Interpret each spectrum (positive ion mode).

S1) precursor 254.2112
95.086 100 C7H11+
109.101 74 C8H13+
81.070 54 C6H9+
121.101 33 C9H13+
237.185 32 C15H25O2+
135.117 21 C10H15+
254.211 18 precursor
93.070 17 C7H9+
201.164 17 C15H21+
87.044 16 C4H7O2+
107.085 14 C8H11+
191.180 14 C14H23+
83.086 12 C6H11+
123.117 12 C9H15+
79.054 11 C6H7+
97.101 9 C7H13+
145.101 9
119.086 9 C9H11+
219.175 8 C15H23O+
212.238 7
133.101 7 C10H13+
209.107 4
137.096 4 C9H13O+
Assignment: Composition C15H28NO2+; not identified further. It comes off at 627 s.

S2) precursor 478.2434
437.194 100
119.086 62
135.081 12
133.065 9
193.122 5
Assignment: Unknown. It comes off at 650 s.

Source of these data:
Sample: a blank or control run
